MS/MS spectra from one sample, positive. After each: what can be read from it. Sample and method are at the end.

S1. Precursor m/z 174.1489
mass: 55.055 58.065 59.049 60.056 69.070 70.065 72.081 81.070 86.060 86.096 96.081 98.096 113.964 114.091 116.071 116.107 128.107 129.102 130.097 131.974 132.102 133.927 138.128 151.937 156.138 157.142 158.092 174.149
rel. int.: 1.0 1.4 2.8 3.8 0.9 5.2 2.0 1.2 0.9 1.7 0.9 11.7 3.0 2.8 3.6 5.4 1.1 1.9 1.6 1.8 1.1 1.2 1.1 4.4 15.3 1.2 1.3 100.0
label: [C4H7+] [C3H8N+] [C3H7O+] - [C5H9+] [C4H8N+] [C4H10N+] [C6H9+ loss of C3H11NO2] [C4H8NO+ loss of C5H12O] [C5H12N+ loss of C4H8O2] [C6H10N+ loss of C3H10O2] [C6H12N+ loss of C3H8O2] - [C6H12NO+ loss of C3H8O] [C5H10NO2+ loss of C4H10] [C6H14NO+ loss of C3H6O] [C7H14NO+ loss of C2H6O] - - - [C6H14NO2+ loss of C3H6] - [C9H16N+ loss of 2 H2O] - [C9H18NO+ loss of H2O] - - [C9H20NO2+ precursor]
Interpretation: Ion formula C9H20NO2+; adduct and structure open. (p = 1.00). tR 20 s.

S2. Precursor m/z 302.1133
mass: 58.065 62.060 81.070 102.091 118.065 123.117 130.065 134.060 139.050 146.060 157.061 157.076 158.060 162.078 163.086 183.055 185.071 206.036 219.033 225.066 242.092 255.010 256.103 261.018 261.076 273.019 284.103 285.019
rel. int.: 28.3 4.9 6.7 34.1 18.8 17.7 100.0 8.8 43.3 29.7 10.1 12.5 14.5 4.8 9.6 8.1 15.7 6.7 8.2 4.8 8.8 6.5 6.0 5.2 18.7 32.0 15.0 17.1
label: [C3H8N+] [C2H8NO+] [C6H9+] - [C8H8N+] - [C9H8N+] [C8H8NO+] [C6H7N2O2+] [C9H8NO+] [C6H9N2O3+] [C10H9N2+] [C10H8NO+] - [C9H11N2O+] [C11H7N2O+] [C11H9N2O+] - - [C13H9N2O2+ loss of C2H7NO2] [C13H12N3O2+ loss of C2H4O2] - - - - - [C15H14N3O3+ loss of H2O] -
Interpretation: C15H16N3O4+; most likely C15H15N3O4 as [M+H]+. No structure assigned. (p = 0.93). tR 76 s.

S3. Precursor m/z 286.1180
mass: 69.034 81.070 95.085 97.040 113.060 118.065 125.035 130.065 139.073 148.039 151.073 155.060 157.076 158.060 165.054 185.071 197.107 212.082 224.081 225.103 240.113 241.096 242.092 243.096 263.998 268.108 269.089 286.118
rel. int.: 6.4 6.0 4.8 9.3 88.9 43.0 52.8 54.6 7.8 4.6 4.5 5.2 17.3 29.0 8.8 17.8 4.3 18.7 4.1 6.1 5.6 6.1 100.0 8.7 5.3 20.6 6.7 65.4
label: [C4H5O+] [C6H9+] [C7H11+] [C4H5N2O+] [C6H9O2+] [C8H8N+] [C5H5N2O2+] [C9H8N+] - [C8H6NO2+] - [C10H7N2+] [C10H9N2+] [C10H8NO+] [C9H9O3+] [C11H9N2O+] [C13H13N2+ loss of C2H3NO3] [C12H10N3O+ loss of C3H6O2] [C13H10N3O+ loss of C2H6O2] [C14H13N2O+ loss of CH3NO2] [C14H14N3O+ loss of CH2O2] [C14H13N2O2+ loss of CH3NO] [C13H12N3O2+ loss of C2H4O] - - [C15H14N3O2+ loss of H2O] - [C15H16N3O3+ precursor]
Interpretation: C15H16N3O3+; most likely C15H15N3O3 as [M+H]+. No structure assigned. (p = 0.87). tR 76 s.
Possible structures (probability): CC(O)C1NC(=O)C(=Cc2c[nH]c3ccccc23)NC1=O as [M+H]+ (in silico) (11%); CC(O)C1NC(=O)C2CC3(O)c4ccccc4NC3N2C1=O as [M+H-H2O]+ (5%); 3-(3-hydroxypropylamino)-4-(1H-indol-3-yl)pyrrole-2,5-dione, O=C1NC(=O)C(c2c[nH]c3ccccc23)=C1NCCCO as [M+H]+ (4%); other (80%)

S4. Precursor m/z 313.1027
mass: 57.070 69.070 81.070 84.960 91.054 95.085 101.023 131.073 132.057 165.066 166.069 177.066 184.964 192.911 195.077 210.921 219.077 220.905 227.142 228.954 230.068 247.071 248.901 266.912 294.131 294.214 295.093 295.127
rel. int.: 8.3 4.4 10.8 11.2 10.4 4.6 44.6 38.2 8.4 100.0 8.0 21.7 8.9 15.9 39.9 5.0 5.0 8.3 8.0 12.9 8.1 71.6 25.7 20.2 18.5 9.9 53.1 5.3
label: [C4H9+] [C5H9+] [C6H9+] - [C7H7+] [C7H11+] [C4H5O3+] [C9H9N+•] - [C8H9N2O2+] - [C9H9N2O2+] - - [C9H11N2O3+] - [C11H11N2O3+ loss of C2H6O4] - - - - [C12H11N2O4+ loss of CH6O3] - - - - [C13H15N2O6+ loss of H2O] -
Interpretation: C13H17N2O7+; most likely C13H16N2O7 as [M+H]+. No structure assigned. (p = 0.89). tR 95 s.
Possible structures for C13H16N2O7 [M+H]+ (probability): O=C(O)CCC(=O)NC(CO)C(O)c1ccc([N+](=O)[O-])cc1 (27%); CC(C(=O)O)C(=O)NC(CO)C(O)c1ccc([N+](=O)[O-])cc1 (in silico) (11%); other (62%)

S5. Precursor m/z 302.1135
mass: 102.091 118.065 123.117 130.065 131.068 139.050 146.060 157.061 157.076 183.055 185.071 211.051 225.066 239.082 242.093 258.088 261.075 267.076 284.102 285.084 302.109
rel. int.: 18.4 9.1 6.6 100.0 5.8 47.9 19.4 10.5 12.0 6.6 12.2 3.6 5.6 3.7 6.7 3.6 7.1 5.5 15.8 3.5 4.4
label: - [C8H8N+] - [C9H8N+] - [C6H7N2O2+] [C9H8NO+] [C6H9N2O3+] [C10H9N2+] [C11H7N2O+] [C11H9N2O+] - [C13H9N2O2+ loss of C2H7NO2] - [C13H12N3O2+ loss of C2H4O2] - - [C15H11N2O3+ loss of H2O + NH3] [C15H14N3O3+ loss of H2O] - -
Interpretation: C15H16N3O4+; most likely C15H15N3O4 as [M+H]+. No structure assigned. (p = 0.97). tR 108 s.

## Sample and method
Sample origin: Alternaria
Mass spectrometer: Q Exactive
Study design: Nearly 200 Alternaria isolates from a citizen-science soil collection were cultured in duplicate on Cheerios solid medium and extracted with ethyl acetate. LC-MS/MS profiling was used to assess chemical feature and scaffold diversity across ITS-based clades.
This injection: extract: ethyl acetate; method: C18 reverse phase, positive ESI, Q Exactive; time: 3 weeks; material: fungal culture extract
Project: Chemical and Genetic Fungal Diversity
